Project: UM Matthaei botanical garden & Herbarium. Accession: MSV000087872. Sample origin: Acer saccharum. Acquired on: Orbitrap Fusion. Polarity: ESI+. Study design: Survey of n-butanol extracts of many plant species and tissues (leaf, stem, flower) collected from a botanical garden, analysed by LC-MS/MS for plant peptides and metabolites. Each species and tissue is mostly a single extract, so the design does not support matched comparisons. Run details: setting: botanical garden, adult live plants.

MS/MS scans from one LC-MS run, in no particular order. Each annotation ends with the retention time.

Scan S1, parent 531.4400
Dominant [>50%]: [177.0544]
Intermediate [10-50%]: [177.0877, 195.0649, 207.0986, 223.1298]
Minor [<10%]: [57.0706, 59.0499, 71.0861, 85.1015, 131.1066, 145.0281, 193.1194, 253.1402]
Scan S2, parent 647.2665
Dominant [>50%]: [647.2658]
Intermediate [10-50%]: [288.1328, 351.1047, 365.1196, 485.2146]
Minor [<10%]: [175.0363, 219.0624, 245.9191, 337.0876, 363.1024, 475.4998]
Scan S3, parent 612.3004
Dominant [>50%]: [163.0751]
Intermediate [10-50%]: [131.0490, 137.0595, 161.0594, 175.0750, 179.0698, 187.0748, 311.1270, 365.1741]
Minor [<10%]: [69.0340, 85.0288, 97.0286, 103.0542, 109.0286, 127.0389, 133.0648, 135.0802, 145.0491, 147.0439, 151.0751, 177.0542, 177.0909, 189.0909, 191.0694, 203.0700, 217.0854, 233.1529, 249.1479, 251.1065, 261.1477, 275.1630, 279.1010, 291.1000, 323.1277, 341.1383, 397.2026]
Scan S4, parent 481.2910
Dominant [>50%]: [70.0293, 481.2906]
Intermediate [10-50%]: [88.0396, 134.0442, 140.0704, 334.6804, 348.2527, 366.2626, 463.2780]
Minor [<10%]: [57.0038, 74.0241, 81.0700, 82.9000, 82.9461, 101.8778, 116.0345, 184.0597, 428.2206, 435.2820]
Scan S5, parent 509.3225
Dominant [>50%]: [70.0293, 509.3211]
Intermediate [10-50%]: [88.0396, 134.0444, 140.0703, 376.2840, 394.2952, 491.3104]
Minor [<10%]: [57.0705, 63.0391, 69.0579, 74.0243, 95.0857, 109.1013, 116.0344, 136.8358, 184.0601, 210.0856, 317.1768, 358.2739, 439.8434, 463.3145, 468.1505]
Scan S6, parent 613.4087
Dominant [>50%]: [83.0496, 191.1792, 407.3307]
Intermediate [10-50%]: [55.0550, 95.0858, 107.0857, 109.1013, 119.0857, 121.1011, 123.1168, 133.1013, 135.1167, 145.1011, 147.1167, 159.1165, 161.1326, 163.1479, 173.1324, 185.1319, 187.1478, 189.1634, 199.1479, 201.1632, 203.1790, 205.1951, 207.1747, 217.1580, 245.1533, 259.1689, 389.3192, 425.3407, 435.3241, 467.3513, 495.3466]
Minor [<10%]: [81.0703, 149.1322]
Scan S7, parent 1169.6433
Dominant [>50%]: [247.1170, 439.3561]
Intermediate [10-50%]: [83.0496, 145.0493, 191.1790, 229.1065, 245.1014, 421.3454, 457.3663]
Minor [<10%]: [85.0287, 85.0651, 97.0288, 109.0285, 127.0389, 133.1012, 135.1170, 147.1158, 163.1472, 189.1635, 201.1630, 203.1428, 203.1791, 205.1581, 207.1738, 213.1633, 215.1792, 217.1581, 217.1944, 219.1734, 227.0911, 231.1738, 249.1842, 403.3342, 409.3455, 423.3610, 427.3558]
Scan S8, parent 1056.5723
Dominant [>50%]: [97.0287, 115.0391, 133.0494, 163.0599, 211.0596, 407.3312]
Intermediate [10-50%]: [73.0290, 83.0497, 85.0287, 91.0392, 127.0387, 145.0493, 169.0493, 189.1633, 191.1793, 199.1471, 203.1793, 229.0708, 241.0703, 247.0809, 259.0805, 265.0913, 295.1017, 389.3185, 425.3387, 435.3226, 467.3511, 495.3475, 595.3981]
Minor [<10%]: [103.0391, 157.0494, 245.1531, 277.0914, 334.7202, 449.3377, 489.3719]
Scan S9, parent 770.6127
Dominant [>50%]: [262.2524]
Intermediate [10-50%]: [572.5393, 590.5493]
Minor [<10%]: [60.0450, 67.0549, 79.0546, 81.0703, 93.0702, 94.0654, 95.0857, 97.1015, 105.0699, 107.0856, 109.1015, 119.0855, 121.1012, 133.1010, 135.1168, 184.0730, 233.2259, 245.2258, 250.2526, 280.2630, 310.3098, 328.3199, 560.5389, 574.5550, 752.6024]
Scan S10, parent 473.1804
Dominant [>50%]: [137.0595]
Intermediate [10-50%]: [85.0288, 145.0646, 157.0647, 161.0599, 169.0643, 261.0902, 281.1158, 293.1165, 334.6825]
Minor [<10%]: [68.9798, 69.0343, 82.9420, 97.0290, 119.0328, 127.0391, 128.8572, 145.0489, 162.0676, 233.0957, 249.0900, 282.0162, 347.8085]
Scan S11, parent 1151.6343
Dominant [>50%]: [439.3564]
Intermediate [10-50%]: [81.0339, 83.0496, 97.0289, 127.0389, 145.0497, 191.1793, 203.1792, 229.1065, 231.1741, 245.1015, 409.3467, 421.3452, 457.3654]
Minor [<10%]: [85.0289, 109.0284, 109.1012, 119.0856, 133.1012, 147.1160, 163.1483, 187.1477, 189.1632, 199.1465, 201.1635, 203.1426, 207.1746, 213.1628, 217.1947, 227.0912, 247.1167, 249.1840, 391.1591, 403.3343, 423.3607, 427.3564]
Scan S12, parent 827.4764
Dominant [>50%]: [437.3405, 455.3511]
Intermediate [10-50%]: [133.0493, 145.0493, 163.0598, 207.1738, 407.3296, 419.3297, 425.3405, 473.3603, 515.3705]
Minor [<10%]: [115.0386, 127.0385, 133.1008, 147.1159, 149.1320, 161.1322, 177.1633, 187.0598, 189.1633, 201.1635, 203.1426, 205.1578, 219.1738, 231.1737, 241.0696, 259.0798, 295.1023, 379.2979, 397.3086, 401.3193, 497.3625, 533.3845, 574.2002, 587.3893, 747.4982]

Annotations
S1 (531.4400): Composition C34H59O4+; not identified further. Class: Cinnamic acids and derivatives. Retention 7.6 min.
Annotated peaks: 145.0281: C9H5O2+ | 177.0544: C10H9O3+ | 195.0649: C10H11O4+
S2 (647.2665): Likely formula C31H44O13 ([M+Na]+, ion C31H44NaO13+). Retention 6.3 min.
Annotated peaks: 175.0363: C8H8NaO3+ | 219.0624: C10H12NaO4+ | 288.1328: C15H21NaO4+• | 337.0876: C14H18NaO8+ | 351.1047: C15H20NaO8+ | 365.1196: C16H22NaO8+ | 485.2146: C25H34NaO8+ | 647.2658: precursor
S3 (612.3004): Likely formula C30H42O12 ([M+NH4]+, ion C30H46NO12+). Retention 6.2 min.
Annotated peaks: 85.0288: C4H5O2+ | 103.0542: C8H7+ | 127.0389: C6H7O3+ | 131.0490: C9H7O+ | 135.0802: C9H11O+ | 137.0595: C8H9O2+ | 147.0439: C9H7O2+ | 151.0751: C9H11O2+ | 161.0594: C10H9O2+ | 163.0751: C10H11O2+ | 175.0750: C11H11O2+ | 179.0698: C10H11O3+ | 187.0748: C12H11O2+ | 217.0854: C13H13O3+ | 279.1010: C18H15O3+ | 311.1270: C19H19O4+ | 323.1277: C20H19O4+
S4 (481.2910): Likely formula C25H40N2O7 ([M+H]+, ion C25H41N2O7+). Class: Carboxylic acids and derivatives. Retention 8.5 min.
Annotated peaks: 70.0293: C3H4NO+ | 74.0241: C2H4NO2+ | 81.0700: C6H9+ | 88.0396: C3H6NO2+ | 116.0345: C4H6NO3+ | 134.0442: C4H8NO4+ | 140.0704: C7H10NO2+ | 184.0597: C8H10NO4+ | 348.2527: C21H34NO3+ | 366.2626: C21H36NO4+ | 463.2780: C25H39N2O6+ | 481.2906: precursor
S5 (509.3225): Likely formula C27H44N2O7 ([M+H]+, ion C27H45N2O7+). Class: Carboxylic acids and derivatives. Retention 8.5 min.
Annotated peaks: 70.0293: C3H4NO+ | 74.0243: C2H4NO2+ | 88.0396: C3H6NO2+ | 116.0344: C4H6NO3+ | 134.0444: C4H8NO4+ | 140.0703: C7H10NO2+ | 184.0601: C8H10NO4+ | 358.2739: C23H36NO2+ | 376.2840: C23H38NO3+ | 394.2952: C23H40NO4+ | 463.3145: C26H43N2O5+ | 491.3104: C27H43N2O6+ | 509.3211: precursor
S6 (613.4087): Likely formula C37H56O7 ([M+H]+, ion C37H57O7+). Retention 7.4 min.
Annotated peaks: 55.0550: C4H7+ | 81.0703: C6H9+ | 83.0496: C5H7O+ | 95.0858: C7H11+ | 107.0857: C8H11+ | 109.1013: C8H13+ | 119.0857: C9H11+ | 121.1011: C9H13+ | 123.1168: C9H15+ | 133.1013: C10H13+ | 135.1167: C10H15+ | 145.1011: C11H13+ | 147.1167: C11H15+ | 149.1322: C11H17+ | 159.1165: C12H15+ | 161.1326: C12H17+ | 163.1479: C12H19+ | 173.1324: C13H17+ | 185.1319: C14H17+ | 187.1478: C14H19+ | 189.1634: C14H21+ | 191.1792: C14H23+ | 199.1479: C15H19+ | 201.1632: C15H21+ | 203.1790: C15H23+ | 205.1951: C15H25+ | 207.1747: C14H23O+ | 217.1580: C15H21O+ | 245.1533: C16H21O2+ | 259.1689: C17H23O2+ | 389.3192: C29H41+ | 407.3307: C29H43O+ | 425.3407: C29H45O2+ | 435.3241: C30H43O2+ | 467.3513: C31H47O3+ | 495.3466: C32H47O4+
S7 (1169.6433): Composition C60H97O22+; not identified further. Retention 6.2 min.
Annotated peaks: 83.0496: C5H7O+ | 97.0288: C5H5O2+ | 127.0389: C6H7O3+ | 145.0493: C6H9O4+ | 191.1790: C14H23+ | 203.1791: C15H23+ | 207.1738: C14H23O+ | 229.1065: C11H17O5+ | 231.1738: C16H23O+ | 245.1014: C11H17O6+ | 247.1170: C11H19O6+ | 249.1842: C16H25O2+ | 409.3455: C29H45O+ | 421.3454: C30H45O+ | 423.3610: C30H47O+ | 427.3558: C29H47O2+ | 439.3561: C30H47O2+ | 457.3663: C30H49O3+
S8 (1056.5723): Likely formula C53H82O20 ([M+NH4]+, ion C53H86NO20+). Class: Steroids and steroid derivatives. Retention 7.4 min.
Annotated peaks: 73.0290: C3H5O2+ | 83.0497: C5H7O+ | 85.0287: C4H5O2+ | 91.0392: C3H7O3+ | 97.0287: C5H5O2+ | 103.0391: C4H7O3+ | 115.0391: C5H7O3+ | 127.0387: C6H7O3+ | 133.0494: C5H9O4+ | 145.0493: C6H9O4+ | 157.0494: C7H9O4+ | 163.0599: C6H11O5+ | 169.0493: C8H9O4+ | 189.1633: C14H21+ | 191.1793: C14H23+ | 199.1471: C15H19+ | 203.1793: C15H23+ | 211.0596: C10H11O5+ | 229.0708: C10H13O6+ | 241.0703: C11H13O6+ | 245.1531: C16H21O2+ | 247.0809: C10H15O7+ | 259.0805: C11H15O7+ | 265.0913: C10H17O8+ | 277.0914: C11H17O8+ | 295.1017: C11H19O9+ | 389.3185: C29H41+ | 407.3312: C29H43O+ | 425.3387: C29H45O2+ | 467.3511: C31H47O3+ | 489.3719: C34H49O2+ | 495.3475: C32H47O4+ | 595.3981: C37H55O6+
S9 (770.6127): [M+H]+ of HexCer 38:2;O3, C44H83NO9. Retention 7.9 min.
Annotated peaks: 233.2259: C17H29+ | 245.2258: C18H29+ | 250.2526: C17H32N+ | 262.2524: C18H32N+ | 280.2630: C18H34NO+ | 328.3199: C20H42NO2+ | 572.5393: C38H70NO2+ | 574.5550: C38H72NO2+ | 590.5493: C38H72NO3+
S10 (473.1804): Composition C25H29O9+; not identified further. Retention 6.8 min.
Annotated peaks: 69.0343: C4H5O+ | 85.0288: C4H5O2+ | 97.0290: C5H5O2+ | 127.0391: C6H7O3+ | 137.0595: C8H9O2+ | 145.0489: C6H9O4+ | 145.0646: C10H9O+ | 157.0647: C11H9O+ | 161.0599: C10H9O2+ | 169.0643: C12H9O+ | 233.0957: C17H13O+ | 249.0900: C17H13O2+ | 261.0902: C18H13O2+ | 281.1158: C18H17O3+ | 293.1165: C19H17O3+
S11 (1151.6343): Composition C55H95N2O23+; not identified further. Another ion of the same compound would help confirm this. Retention 6.1 min.
Annotated peaks: 81.0339: C5H5O+ | 83.0496: C5H7O+ | 85.0289: C4H5O2+ | 97.0289: C5H5O2+ | 109.0284: C6H5O2+ | 109.1012: C8H13+ | 119.0856: C9H11+ | 127.0389: C6H7O3+ | 133.1012: C10H13+ | 145.0497: C6H9O4+ | 147.1160: C11H15+ | 163.1483: C12H19+ | 187.1477: C14H19+ | 189.1632: C14H21+ | 191.1793: C14H23+ | 201.1635: C15H21+ | 203.1426: C14H19O+ | 203.1792: C15H23+ | 207.1746: C14H23O+ | 213.1628: C16H21+ | 217.1947: C16H25+ | 227.0912: C11H15O5+ | 229.1065: C11H17O5+ | 231.1741: C16H23O+ | 245.1015: C11H17O6+ | 247.1167: C11H19O6+ | 249.1840: C16H25O2+ | 391.1591: C17H27O10+ | 403.3343: C30H43+ | 409.3467: C29H45O+ | 421.3452: C30H45O+ | 423.3607: C30H47O+ | 427.3564: C29H47O2+ | 439.3564: C30H47O2+
S12 (827.4764): Likely formula C43H70O15 ([M+H]+, ion C43H71O15+). Class: Prenol lipids. Retention 6.2 min.
Annotated peaks: 115.0386: C5H7O3+ | 127.0385: C6H7O3+ | 133.0493: C5H9O4+ | 145.0493: C6H9O4+ | 161.1322: C12H17+ | 163.0598: C6H11O5+ | 177.1633: C13H21+ | 189.1633: C14H21+ | 201.1635: C15H21+ | 207.1738: C14H23O+ | 231.1737: C16H23O+ | 241.0696: C11H13O6+ | 379.2979: C27H39O+ | 397.3086: C27H41O2+ | 407.3296: C29H43O+ | 419.3297: C30H43O+ | 425.3405: C29H45O2+ | 437.3405: C30H45O2+ | 455.3511: C30H47O3+ | 473.3603: C30H49O4+ | 515.3705: C32H51O5+ | 533.3845: C32H53O6+
